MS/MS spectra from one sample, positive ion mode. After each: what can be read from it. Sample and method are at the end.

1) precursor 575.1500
131.048 ; intensité 48 C9H7O+
417.061 ; intensité 42 C23H13O8+
418.067 ; intensité 71 C23H14O8+•
444.046 ; intensité 50
445.054 ; intensité 48
460.078 ; intensité 46 C25H16O9+•
474.094 ; intensité 109 C26H18O9+•
475.097 ; intensité 43
488.074 ; intensité 35 C26H16O10+•
502.090 ; intensité 106 C27H18O10+•
503.095 ; intensité 70
517.112 ; intensité 145 C28H21O10+
518.117 ; intensité 53
575.154 ; intensité 1000 C31H27O11+ (precursor)
Assignment: Ion C31H27O11+, likely [M+H]+ of C31H26O11; structure open. Retention 304 s.
Structure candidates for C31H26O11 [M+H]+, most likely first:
Aurasperone F, COc1cc(OC)c2c(O)c3c(=O)cc(C)oc3c(-c3c(O)cc4cc5c(c(O)c4c3OC)C(=O)CC(C)(O)O5)c2c1: 0.08
COc1cc(OC)c2c(O)c3c(c(-c4c(O)cc5cc(O)c6c(=O)cc(C)oc6c5c4OC)c2c1)OC(C)(O)CC3=O: 0.03
other: 0.89

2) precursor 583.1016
134.096 ; intensité 53
147.043 ; intensité 248 C9H7O2+
148.047 ; intensité 48
157.010 ; intensité 236 C4H6NaO5+
169.026 ; intensité 155 C9H6NaO2+
303.048 ; intensité 1000 C13H12NaO7+
304.050 ; intensité 106
Assignment: The ion is C26H24NaO14+. Likely class: Cinnamic acids and derivatives. Retention 144 s.

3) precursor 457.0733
123.044 ; intensité 58 C7H7O2+
163.038 ; intensité 251 C9H7O3+
165.069 ; intensité 111 C13H9+
173.022 ; intensité 63
193.065 ; intensité 85 C14H9O+
221.060 ; intensité 257 C15H9O2+
249.055 ; intensité 187 C16H9O3+
267.065 ; intensité 81 C16H11O4+
277.049 ; intensité 147 C17H9O4+
295.060 ; intensité 642 C17H11O5+
296.063 ; intensité 93
323.055 ; intensité 1000 C18H11O6+
324.059 ; intensité 173
455.189 ; intensité 55
Assignment: Ion C22H17O11+, likely [M+H]+ of C22H16O11; structure open. Retention 124 s.

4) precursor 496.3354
98.984 ; intensité 35
124.999 ; intensité 134
184.073 ; intensité 1000 C5H15NO4P+
185.076 ; intensité 36
341.207 ; intensité 70
496.340 ; intensité 157 C24H51NO7P+ (precursor)
Assignment: The ion is C24H51NO7P+. Likely class: Glycerophospholipids. Retention 399 s.

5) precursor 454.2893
95.084 ; intensité 40
121.101 ; intensité 37
135.003 ; intensité 35
282.279 ; intensité 94 C18H36NO+
313.274 ; intensité 1000 C19H37O3+
314.277 ; intensité 174
315.189 ; intensité 31
319.223 ; intensité 60
341.207 ; intensité 109
393.241 ; intensité 45 C19H38O6P+
413.268 ; intensité 56
436.282 ; intensité 49 C21H43NO6P+
454.293 ; intensité 58 C21H45NO7P+ (precursor)
Assignment: The ion is C21H45NO7P+. Likely class: Glycerophospholipids. Retention 395 s.

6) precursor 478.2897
95.084 ; intensité 58
107.084 ; intensité 65
107.967 ; intensité 48
135.002 ; intensité 66
155.012 ; intensité 51
184.072 ; intensité 124
216.062 ; intensité 104
263.235 ; intensité 87
337.274 ; intensité 1000 C21H37O3+
338.277 ; intensité 234
339.191 ; intensité 211
460.283 ; intensité 130 C23H43NO6P+
461.288 ; intensité 77
478.290 ; intensité 179 C23H45NO7P+ (precursor)
Assignment: The ion is C23H45NO7P+. Likely class: Glycerophospholipids. Retention 379 s.

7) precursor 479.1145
145.049 ; intensité 36
153.017 ; intensité 39
274.047 ; intensité 36
285.040 ; intensité 54 C15H9O6+
302.042 ; intensité 178 C15H10O7+•
317.066 ; intensité 1000 C16H13O7+
318.069 ; intensité 167
Assignment: The ion is C22H23O12+. Likely class: Flavonoids. Retention 169 s.

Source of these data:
Species: Parietaria judaica
Acquired on: maXis
Preparation in this study: Freeze-dried plant material extracted three times with methanol; analysed on a maXis QTOF mass spectrometer.
Method: maXis QTOF
Material: aerial parts
Extract: methanol
Project: Parietaria judaica aerial and root extracts
